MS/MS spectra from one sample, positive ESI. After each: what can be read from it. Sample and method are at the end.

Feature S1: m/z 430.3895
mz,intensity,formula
57.071,11,C4H9+
59.050,12,C3H7O+
59.061,10,
69.071,5,C5H9+
71.086,13,C5H11+
77.024,4,C2H5O3+
81.071,9,C6H9+
83.086,4,C6H11+
85.102,8,C6H13+
90.977,5,
95.086,7,C7H11+
98.097,29,C6H12N+
109.102,5,C8H13+
114.092,4,C6H12NO+
116.107,10,C6H14NO+
129.055,5,C6H9O3+
156.139,26,C9H18NO+
174.149,86,C9H20NO2+
175.153,5,
297.279,31,C19H37O2+
298.284,5,
430.390,100,C25H52NO4+ (precursor)
Result: C25H52NO4+; most likely C25H51NO4 as [M+H]+. No structure assigned. Class: Fatty Acyls. Retention 6.6 min.
Structure candidates for C25H51NO4 [M+H]+, most likely first: CCCCCCCCCCCCCCCC(=O)OC(C)CN(CC(C)O)CC(C)O (in silico) (19%); none of these (81%)

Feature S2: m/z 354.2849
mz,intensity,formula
59.050,20,C3H7O+
87.045,11,C4H7O2+
103.076,100,C5H11O2+
175.133,6,C9H19O3+
Result: C17H40NO6+; most likely C17H36O6 as [M+NH4]+. No structure assigned. Class: Organooxygen compounds. Retention 6.7 min.
Structure candidates for C17H36O6 [M+NH4]+, most likely first: CCCCOCCOCCOCOCCOCCOCCCC (42%); none of these (58%)

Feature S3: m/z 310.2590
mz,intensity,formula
57.071,9,C4H9+
59.050,36,C3H7O+
75.044,4,C3H7O2+
87.045,12,C4H7O2+
91.931,10,
101.096,6,C6H13O+
103.076,100,C5H11O2+
119.070,4,C5H11O3+
131.107,15,C7H15O2+
175.133,4,
209.118,6,
237.112,5,
Result: C15H36NO5+; most likely C15H32O5 as [M+NH4]+. No structure assigned. Class: Organooxygen compounds. Retention 6.4 min.
Structure candidates for C15H32O5 [M+NH4]+, most likely first: CCCCOCCOCCOCOCCOCCCC (in silico) (19%); none of these (81%)

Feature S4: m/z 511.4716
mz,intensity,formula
55.055,6,C4H7+
57.071,70,C4H9+
71.086,100,C5H11+
83.050,7,C5H7O+
85.102,64,C6H13+
89.060,5,
91.929,6,
97.102,5,C7H13+
99.117,8,C7H15+
101.060,34,C5H9O2+
111.044,33,C6H7O2+
113.133,9,C8H17+
127.148,5,C9H19+
129.055,42,C6H9O3+
147.065,36,C6H11O4+
311.258,29,C19H35O3+
329.268,8,C19H37O4+
465.250,11,
469.331,4,
470.334,5,
483.430,6,
Result: Composition C32H63O4+; not identified further. Class: Fatty Acyls. Retention 6.8 min.

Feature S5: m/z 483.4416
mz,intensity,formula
55.055,5,C4H7+
57.071,77,C4H9+
59.061,30,
71.086,100,C5H11+
83.050,7,C5H7O+
85.102,68,C6H13+
88.113,11,
89.061,27,
91.933,8,
99.117,13,C7H15+
101.060,47,C5H9O2+
111.045,32,C6H7O2+
129.055,62,C6H9O3+
133.086,15,
147.065,44,C6H11O4+
283.176,25,
284.179,11,
297.242,30,C18H33O3+
315.254,12,C18H35O4+
341.237,6,
443.267,7,
483.438,5,C30H59O4+ (precursor)
Result: C30H59O4+; most likely C30H58O4 as [M+H]+. No structure assigned. Class: Fatty Acyls. Retention 6.5 min.
Structure candidates for C30H58O4 [M+H]+, most likely first: bis(10-methylundecyl) hexanedioate, CC(C)CCCCCCCCCOC(=O)CCCCC(=O)OCCCCCCCCCC(C)C (24%); didodecyl hexanedioate, CCCCCCCCCCCCOC(=O)CCCCC(=O)OCCCCCCCCCCCC (9%); bis(2-ethyldecyl) hexanedioate, CCCCCCCCC(CC)COC(=O)CCCCC(=O)OCC(CC)CCCCCCCC (5%); bis(2-butyloctyl) hexanedioate, CCCCCCC(CCCC)COC(=O)CCCCC(=O)OCC(CCCC)CCCCCC (4%); none of these (58%)

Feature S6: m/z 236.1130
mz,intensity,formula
57.034,5,C3H5O+
91.931,5,
104.071,4,
113.060,5,C6H9O2+
116.968,18,
118.123,42,
159.065,100,C7H11O4+
160.069,6,
195.036,12,
Result: Composition C9H18NO6+; not identified further. Retention 6.4 min.

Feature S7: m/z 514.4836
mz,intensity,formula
57.071,71,C4H9+
59.061,24,
71.086,100,C5H11+
83.050,5,C5H7O+
85.102,72,C6H13+
88.113,15,
89.060,5,
91.931,4,
99.117,8,C7H15+
101.060,43,C5H9O2+
102.128,4,
111.045,38,C6H7O2+
113.133,7,C8H17+
129.055,52,C6H9O3+
147.065,41,C6H11O4+
297.244,32,
311.258,26,
315.253,10,C18H35O4+
329.270,8,C19H37O4+
497.458,26,C31H61O4+
Result: Composition C31H64NO4+; not identified further. Class: Fatty Acyls. Retention 6.5 min.

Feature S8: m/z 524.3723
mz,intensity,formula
57.071,5,C4H9+
59.061,12,
60.082,8,C3H10N+
71.086,6,C5H11+
85.102,5,C6H13+
86.097,29,C5H12N+
89.060,6,
91.931,5,
104.108,73,C5H14NO+
125.000,12,C2H6O4P+
184.074,100,
506.361,8,C26H53NO6P+
524.371,44,C26H55NO7P+ (precursor)
Result: lysophosphatidylcholine; LPC 18:0; C26H54NO7P; [M+H]+. Branching and the place of the chain on the backbone are not determined. Retention 6.4 min.

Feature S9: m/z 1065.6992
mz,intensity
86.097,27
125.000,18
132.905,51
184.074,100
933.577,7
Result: Unassigned. Retention 6.4 min.

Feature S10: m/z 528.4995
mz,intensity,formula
57.071,67,C4H9+
59.061,26,
71.086,100,C5H11+
85.102,68,C6H13+
88.113,18,
89.060,6,
91.930,6,
99.117,12,C7H15+
101.060,41,C5H9O2+
111.045,39,C6H7O2+
113.133,11,C8H17+
129.055,47,C6H9O3+
147.065,32,C6H11O4+
311.259,48,
329.269,14,C19H37O4+
511.472,18,C32H63O4+
Result: Composition C32H66NO4+; not identified further. Class: Fatty Acyls. Retention 6.4 min.

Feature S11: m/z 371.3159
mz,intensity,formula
55.055,5,C4H7+
57.071,33,C4H9+
59.061,15,
71.086,46,C5H11+
83.050,13,C5H7O+
85.102,18,
88.113,6,
89.060,4,
90.977,5,
91.929,18,
101.060,65,C5H9O2+
111.045,71,C6H7O2+
129.055,100,C6H9O3+
147.066,82,C6H11O4+
171.102,5,
185.117,20,
234.950,4,
Result: Level 3: C22H42O4 | [M+H]+ | Di(2-ethylhexyl) adipate or isomer | CCCCC(CC)COC(=O)CCCCC(=O)OCC(CC)CCCC. Belongs to Lipids and lipid-like molecules > Fatty Acyls. Retention 6.3 min.

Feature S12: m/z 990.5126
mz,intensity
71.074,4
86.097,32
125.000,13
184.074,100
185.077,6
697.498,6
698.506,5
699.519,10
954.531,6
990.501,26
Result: Unknown. Retention 6.7 min.

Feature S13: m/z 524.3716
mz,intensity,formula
59.061,80,
60.082,7,C3H10N+
86.097,26,C5H12N+
104.108,75,C5H14NO+
125.000,12,C2H6O4P+
184.074,100,
506.363,5,C26H53NO6P+
524.372,47,C26H55NO7P+ (precursor)
Result: lysophosphatidylcholine; LPC 18:0; C26H54NO7P; [M+H]+. The spectrum gives chain length, not branching or attachment site. Retention 6.5 min.

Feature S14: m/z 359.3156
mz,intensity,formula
55.055,4,C4H7+
57.034,5,C3H5O+
57.071,46,C4H9+
67.055,24,C5H7+
69.071,19,C5H9+
71.086,82,C5H11+
75.045,4,C3H7O2+
81.071,38,C6H9+
83.086,24,C6H11+
85.102,48,C6H13+
95.086,58,C7H11+
97.102,29,C7H13+
109.102,32,C8H13+
111.117,11,C8H15+
123.117,13,C9H15+
137.132,7,C10H17+
249.258,5,C18H33+
267.268,32,C18H35O+
268.271,5,
285.279,9,C18H37O2+
341.305,100,C21H41O3+
342.308,20,
Result: C21H42O4, seen as [M+H]+: MG 18:0. Branching and the place of the chain on the backbone are not determined. Belongs to monoacylglycerol. Retention 6.6 min.

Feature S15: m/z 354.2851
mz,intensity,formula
59.050,23,C3H7O+
87.045,12,C4H7O2+
103.076,100,C5H11O2+
175.133,7,C9H19O3+
Result: C17H40NO6+; most likely C17H36O6 as [M+NH4]+. No structure assigned. Class: Organooxygen compounds. Retention 6.6 min.
Structure candidates for C17H36O6 [M+NH4]+, most likely first: CCCCOCCOCCOCOCCOCCOCCCC (42%); none of these (58%)

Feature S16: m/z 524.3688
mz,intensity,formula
57.071,4,C4H9+
60.082,6,C3H10N+
71.086,5,C5H11+
85.102,5,C6H13+
86.097,27,C5H12N+
91.933,5,
104.108,72,C5H14NO+
125.000,11,C2H6O4P+
184.074,100,
341.305,8,C21H41O3+
506.359,6,C26H53NO6P+
Result: Level 3: LPC 18:0 | C26H54NO7P | [M+H]+. Retention 6.7 min.

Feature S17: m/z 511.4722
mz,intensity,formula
55.055,6,C4H7+
57.071,68,C4H9+
59.061,11,
71.086,100,C5H11+
83.050,6,C5H7O+
85.102,62,C6H13+
88.113,11,
89.060,7,
99.117,9,C7H15+
101.060,38,C5H9O2+
104.108,8,
111.044,35,C6H7O2+
113.133,7,C8H17+
127.148,4,C9H19+
129.055,40,C6H9O3+
133.086,4,
147.065,31,C6H11O4+
311.258,24,C19H35O3+
327.202,5,
329.272,7,C19H37O4+
470.368,5,
Result: Composition C32H63O4+; not identified further. Class: Fatty Acyls. Retention 6.5 min.

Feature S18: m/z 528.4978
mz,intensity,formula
55.055,8,C4H7+
57.071,76,C4H9+
59.061,7,
69.071,7,C5H9+
71.086,100,C5H11+
83.050,6,C5H7O+
85.102,64,C6H13+
89.060,6,
99.117,9,C7H15+
101.060,39,C5H9O2+
111.044,39,C6H7O2+
113.133,7,C8H17+
129.055,45,C6H9O3+
147.065,34,C6H11O4+
311.258,46,
312.262,7,
329.268,20,C19H37O4+
511.477,22,C32H63O4+
512.475,6,
Result: C32H66NO4+; most likely C32H62O4 as [M+NH4]+. No structure assigned. Class: Fatty Acyls. Retention 6.6 min.
Structure candidates for C32H62O4 [M+NH4]+, most likely first: bis(11-methyldodecyl) hexanedioate, CC(C)CCCCCCCCCCOC(=O)CCCCC(=O)OCCCCCCCCCCC(C)C (23%); ditridecyl hexanedioate, CCCCCCCCCCCCCOC(=O)CCCCC(=O)OCCCCCCCCCCCCC (6%); bis(3-butylnonyl) hexanedioate, CCCCCCC(CCCC)CCOC(=O)CCCCC(=O)OCCC(CCCC)CCCCCC (5%); none of these (66%)

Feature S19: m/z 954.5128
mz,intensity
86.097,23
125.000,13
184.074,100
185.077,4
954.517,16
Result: Unassigned. Retention 6.6 min.

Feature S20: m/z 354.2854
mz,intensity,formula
59.050,20,C3H7O+
87.045,11,C4H7O2+
103.076,100,C5H11O2+
175.133,7,C9H19O3+
Result: C17H40NO6+; most likely C17H36O6 as [M+NH4]+. No structure assigned. Class: Organooxygen compounds. Retention 6.4 min.
Structure candidates for C17H36O6 [M+NH4]+, most likely first: CCCCOCCOCCOCOCCOCCOCCCC (42%); none of these (58%)

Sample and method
Sample origin: Homo sapiens
Instrument: Q-Exactive
Preparation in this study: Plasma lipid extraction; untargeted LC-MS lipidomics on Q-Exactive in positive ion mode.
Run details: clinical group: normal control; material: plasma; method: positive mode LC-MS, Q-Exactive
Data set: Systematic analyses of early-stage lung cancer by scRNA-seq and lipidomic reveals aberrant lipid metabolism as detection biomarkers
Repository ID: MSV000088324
